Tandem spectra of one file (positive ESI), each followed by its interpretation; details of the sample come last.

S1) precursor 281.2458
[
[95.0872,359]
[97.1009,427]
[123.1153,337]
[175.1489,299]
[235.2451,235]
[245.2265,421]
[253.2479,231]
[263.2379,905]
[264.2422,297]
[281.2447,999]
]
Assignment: Composition C18H33O2+; not identified further. Confidence 0.99. tR 400 s.
Peak assignments: 281.2447 C18H33O2+ (precursor); 263.2379 C18H31O+ (loss of H2O); 245.2265 C18H29+ (loss of 2 H2O); 123.1153 C9H15+ (loss of C9H18O2); 97.1009 C7H13+ (loss of C11H20O2); 95.0872 C7H11+ (loss of C11H22O2)

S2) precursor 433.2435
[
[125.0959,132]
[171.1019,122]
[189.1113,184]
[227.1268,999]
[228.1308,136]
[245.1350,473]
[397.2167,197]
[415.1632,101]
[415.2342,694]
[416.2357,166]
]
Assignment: Best ion formula, uncertain: C21H37O9+. tR 259 s.
Peak assignments: 415.2342 C21H35O8+ (loss of H2O); 227.1268 C12H19O4+; 189.1113 C9H17O4+; 171.1019 C9H15O3+; 125.0959 C8H13O+

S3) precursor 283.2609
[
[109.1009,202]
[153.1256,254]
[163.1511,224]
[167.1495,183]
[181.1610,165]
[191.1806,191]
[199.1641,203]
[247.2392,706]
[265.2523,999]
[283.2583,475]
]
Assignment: Composition C18H35O2+; not identified further. Confidence 0.98. tR 390 s.
Ranked candidates for C18H34O2 [M+H]+: 5-tetradecyloxolan-2-one, CCCCCCCCCCCCCCC1CCC(=O)O1 (24%); not listed (76%)
Peak assignments: 265.2523 C18H33O+ (loss of H2O); 247.2392 C18H31+ (loss of 2 H2O); 153.1256 C10H17O+ (loss of C8H18O); 109.1009 C8H13+ (loss of C10H22O2)

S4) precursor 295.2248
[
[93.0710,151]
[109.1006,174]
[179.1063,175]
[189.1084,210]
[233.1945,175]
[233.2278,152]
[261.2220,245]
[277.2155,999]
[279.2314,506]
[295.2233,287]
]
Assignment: Composition C18H31O3+; not identified further. Confidence 0.98. tR 300 s.
Peak assignments: 295.2233 C18H31O3+ (precursor); 277.2155 C18H29O2+ (loss of H2O); 233.2278 C17H29+ (loss of CH2O3); 179.1063 C11H15O2+ (loss of C7H16O); 109.1006 C8H13+ (loss of C10H18O3); 93.0710 C7H9+

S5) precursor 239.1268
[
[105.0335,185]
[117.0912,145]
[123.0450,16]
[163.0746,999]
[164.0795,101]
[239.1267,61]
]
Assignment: Likely formula C13H18O4 ([M+H]+, ion C13H19O4+). Class: Benzene and substituted derivatives. Confidence 1.00. tR 244 s.
Ranked candidates for C13H18O4 [M+H]+: 1-(2-hydroxypropoxy)propan-2-yl benzoate, CC(O)COCC(C)OC(=O)c1ccccc1 (30%); 3-(3-hydroxypropoxy)propyl benzoate, O=C(OCCCOCCCO)c1ccccc1 (12%); 2-(2-hydroxypropoxy)propyl benzoate, CC(O)COC(C)COC(=O)c1ccccc1 (6%); 1-(1-hydroxypropan-2-yloxy)propan-2-yl benzoate, CC(CO)OCC(C)OC(=O)c1ccccc1 (6%); 2-(1-hydroxypropan-2-yloxy)propyl benzoate, CC(CO)OC(C)COC(=O)c1ccccc1 (3%); not listed (43%)
Peak assignments: 239.1267 C13H19O4+ (precursor); 163.0746 C10H11O2+ (loss of C3H8O2); 117.0912 C6H13O2+ (loss of C7H6O2); 105.0335 C7H5O+ (loss of C6H14O3)

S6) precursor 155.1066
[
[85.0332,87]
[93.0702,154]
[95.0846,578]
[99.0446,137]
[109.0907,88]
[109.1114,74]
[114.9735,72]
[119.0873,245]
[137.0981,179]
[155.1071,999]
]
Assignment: Likely formula C9H14O2 ([M+H]+, ion C9H15O2+). Confidence 0.92. tR 223 s.
Ranked candidates for C9H14O2 [M+H]+: CC1CCC2CCC(=O)OC12 (14%); Octahydrocoumarin, trans-(-)-, O=C1CCC2CCCCC2O1 (14%); 2-(5-methylcyclohex-2-en-1-yl)acetic acid, CC1CC=CC(CC(=O)O)C1 (6%); not listed (66%)
Peak assignments: 155.1071 C9H15O2+ (precursor); 119.0873 C9H11+ (loss of 2 H2O); 99.0446 C5H7O2+ (loss of C4H8); 95.0846 C7H11+ (loss of C2H4O2); 93.0702 C7H9+ (loss of C2H6O2)

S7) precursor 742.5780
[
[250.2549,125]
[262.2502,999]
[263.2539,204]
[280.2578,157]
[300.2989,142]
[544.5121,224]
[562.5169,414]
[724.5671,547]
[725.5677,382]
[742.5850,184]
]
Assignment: Likely formula C42H79NO9 ([M+H]+, ion C42H80NO9+). Class: Sphingolipids. Confidence 0.94. tR 538 s.
Peak assignments: 742.5850 C42H80NO9+ (precursor); 724.5671 C42H78NO8+ (loss of H2O); 562.5169 C36H68NO3+ (loss of C6H12O6); 544.5121 C36H66NO2+ (loss of C6H14O7); 262.2502 C18H32N+; 250.2549 C17H32N+

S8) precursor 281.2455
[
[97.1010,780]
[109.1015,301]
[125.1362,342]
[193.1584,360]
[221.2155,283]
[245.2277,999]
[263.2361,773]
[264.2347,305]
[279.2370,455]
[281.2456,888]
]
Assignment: Composition C18H33O2+; not identified further. Confidence 0.99. tR 361 s.
Peak assignments: 281.2456 C18H33O2+ (precursor); 263.2361 C18H31O+ (loss of H2O); 245.2277 C18H29+ (loss of 2 H2O); 193.1584 C13H21O+ (loss of C5H12O); 109.1015 C8H13+ (loss of C10H20O2); 97.1010 C7H13+ (loss of C11H20O2)

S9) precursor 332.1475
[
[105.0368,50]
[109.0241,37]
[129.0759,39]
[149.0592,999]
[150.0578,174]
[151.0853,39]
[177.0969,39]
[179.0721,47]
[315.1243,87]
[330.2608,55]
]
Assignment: Composition C18H22NO5+; not identified further. Confidence 0.95. tR 258 s.
Peak assignments: 315.1243 C18H19O5+ (loss of NH3); 149.0592 C9H9O2+ (loss of C9H13NO3)

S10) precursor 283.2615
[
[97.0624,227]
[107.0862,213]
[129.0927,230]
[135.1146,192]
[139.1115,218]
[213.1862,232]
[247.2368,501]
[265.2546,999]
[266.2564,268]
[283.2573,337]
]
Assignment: Composition C18H35O2+; not identified further. Confidence 0.98. tR 460 s.
Peak assignments: 265.2546 C18H33O+ (loss of H2O); 213.1862 C13H25O2+ (loss of C5H10); 139.1115 C9H15O+ (loss of C9H20O); 129.0927 C7H13O2+ (loss of C11H22); 107.0862 C8H11+ (loss of C10H24O2)

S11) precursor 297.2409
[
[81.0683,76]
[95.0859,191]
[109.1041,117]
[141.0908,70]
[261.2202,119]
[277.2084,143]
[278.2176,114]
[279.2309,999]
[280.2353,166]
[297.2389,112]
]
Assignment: Composition C18H33O3+; not identified further. Confidence 1.00. tR 375 s.
Peak assignments: 297.2389 C18H33O3+ (precursor); 279.2309 C18H31O2+ (loss of H2O); 261.2202 C18H29O+ (loss of 2 H2O); 141.0908 C8H13O2+ (loss of C10H20O); 95.0859 C7H11+; 81.0683 C6H9+

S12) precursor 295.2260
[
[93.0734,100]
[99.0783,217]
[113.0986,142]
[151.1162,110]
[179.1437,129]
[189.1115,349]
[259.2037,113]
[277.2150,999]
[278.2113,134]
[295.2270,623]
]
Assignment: Composition C18H31O3+; not identified further. Class: Fatty Acyls. Confidence 1.00. tR 248 s.
Peak assignments: 295.2270 C18H31O3+ (precursor); 277.2150 C18H29O2+ (loss of H2O); 259.2037 C18H27O+ (loss of 2 H2O); 179.1437 C12H19O+ (loss of C6H12O2)

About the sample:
Source given for the study: environmental samples
MS platform: maXis
Study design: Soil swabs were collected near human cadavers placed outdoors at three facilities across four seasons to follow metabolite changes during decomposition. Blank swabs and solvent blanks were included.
Treatment: cadaver decomposition
Material: soil swab near human cadaver
Method: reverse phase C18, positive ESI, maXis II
Setting: temperate forest facility
Dataset: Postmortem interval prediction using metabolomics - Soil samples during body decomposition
